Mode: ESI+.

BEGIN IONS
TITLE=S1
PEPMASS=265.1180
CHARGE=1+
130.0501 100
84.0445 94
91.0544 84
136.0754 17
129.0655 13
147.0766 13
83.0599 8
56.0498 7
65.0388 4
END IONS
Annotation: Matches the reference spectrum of Phenylacetylglutamine. Formula C13H16N2O4, ion [M+H]+, structure NC(=O)CCC(NC(=O)Cc1ccccc1)C(=O)O. Regioisomers cannot be ruled out by MS2. RT = 6.2 min.
Fragment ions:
  147.0766 = C5H11N2O3+
  136.0754 = C8H10NO+
  130.0501 = C5H8NO3+
  129.0655 = C5H9N2O2+
  91.0544 = C7H7+ benzyl/tropylium
  84.0445 = C4H6NO+
  83.0599 = C4H7N2+
  65.0388 = C5H5+
  56.0498 = C3H6N+

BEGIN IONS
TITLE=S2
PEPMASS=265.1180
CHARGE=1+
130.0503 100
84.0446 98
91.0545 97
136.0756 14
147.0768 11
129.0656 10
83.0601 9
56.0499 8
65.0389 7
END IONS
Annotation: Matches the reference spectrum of Phenylacetylglutamine. Formula C13H16N2O4, ion [M+H]+, structure NC(=O)CCC(NC(=O)Cc1ccccc1)C(=O)O. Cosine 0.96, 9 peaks. RT = 5.6 min.
Fragment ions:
  147.0768 = C5H11N2O3+
  136.0756 = C8H10NO+
  130.0503 = C5H8NO3+
  129.0656 = C5H9N2O2+
  91.0545 = C7H7+ benzyl/tropylium
  84.0446 = C4H6NO+
  83.0601 = C4H7N2+
  56.0499 = C3H6N+

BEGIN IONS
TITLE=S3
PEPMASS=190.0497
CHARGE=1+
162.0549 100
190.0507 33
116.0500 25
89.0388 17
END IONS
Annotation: Unknown. RT = 5.9 min

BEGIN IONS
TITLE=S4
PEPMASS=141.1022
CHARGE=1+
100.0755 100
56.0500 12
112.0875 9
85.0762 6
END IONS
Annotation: No annotation. RT = 5.8 min

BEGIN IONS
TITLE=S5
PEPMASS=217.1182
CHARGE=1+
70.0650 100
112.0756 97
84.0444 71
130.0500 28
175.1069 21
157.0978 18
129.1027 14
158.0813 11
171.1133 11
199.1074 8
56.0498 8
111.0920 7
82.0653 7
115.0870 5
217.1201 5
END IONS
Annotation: Tentative: 2,5-Bis(acetylamino)pentanoic acid (C9H16N2O4, [M+H]+), CC(=O)NCCCC(NC(C)=O)C(=O)O, or a close isomer. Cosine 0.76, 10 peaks. RT = 6.2 min.
Fragment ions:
  217.1201 = precursor
  199.1074 = C9H15N2O3+
  175.1069 = C7H15N2O3+
  171.1133 = C8H15N2O2+
  158.0813 = C7H12NO3+
  157.0978 = C7H13N2O2+
  129.1027 = C6H13N2O+
  115.0870 = C5H11N2O+
  112.0756 = C6H10NO+
  70.0650 = C4H8N+

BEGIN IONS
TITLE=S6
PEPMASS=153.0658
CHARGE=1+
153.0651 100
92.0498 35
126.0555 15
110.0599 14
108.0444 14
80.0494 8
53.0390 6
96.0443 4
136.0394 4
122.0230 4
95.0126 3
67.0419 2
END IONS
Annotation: Level 3: C7H8N2O2 | [M+H]+ | Cn1ccc(=O)c(C(=N)O)c1 or isomer The spectrum does not separate it from N1-Methyl-2-pyridone-5-carboxamide (Cn1cc(C(=N)O)ccc1=O). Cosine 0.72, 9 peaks. RT = 6.2 min.
Fragment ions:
  153.0651 = precursor
  136.0394 = C7H6NO2+
  108.0444 = C6H6NO+
  95.0126 = C5H3O2+
  92.0498 = C6H6N+
  80.0494 = C5H6N+
  53.0390 = C4H5+

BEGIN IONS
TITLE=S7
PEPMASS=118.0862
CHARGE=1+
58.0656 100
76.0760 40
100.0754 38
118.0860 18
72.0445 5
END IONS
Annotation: Not annotated. RT = 5.6 min

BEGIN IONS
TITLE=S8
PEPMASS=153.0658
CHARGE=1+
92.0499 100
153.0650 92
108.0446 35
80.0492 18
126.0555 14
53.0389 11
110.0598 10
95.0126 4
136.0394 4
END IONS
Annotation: Level 3: C7H8N2O2 | [M+H]+ | Cn1ccc(=O)c(C(=N)O)c1 or isomer. RT = 5.6 min.
Fragment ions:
  153.0650 = precursor
  136.0394 = C7H6NO2+
  108.0446 = C6H6NO+
  95.0126 = C5H3O2+
  92.0499 = C6H6N+
  80.0492 = C5H6N+
  53.0389 = C4H5+

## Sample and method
Organism or sample type: Homo sapiens
MS platform: Q Exactive
Study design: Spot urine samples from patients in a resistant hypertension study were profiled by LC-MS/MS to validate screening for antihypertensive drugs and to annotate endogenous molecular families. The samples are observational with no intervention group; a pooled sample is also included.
Extract: chloroform/methanol/water (1:3:1)
Material: urine
Clinical group: resistant hypertension patients
Smoking: NonSmoker
Method: pHILIC, Q Exactive, positive mode MS/MS
Title: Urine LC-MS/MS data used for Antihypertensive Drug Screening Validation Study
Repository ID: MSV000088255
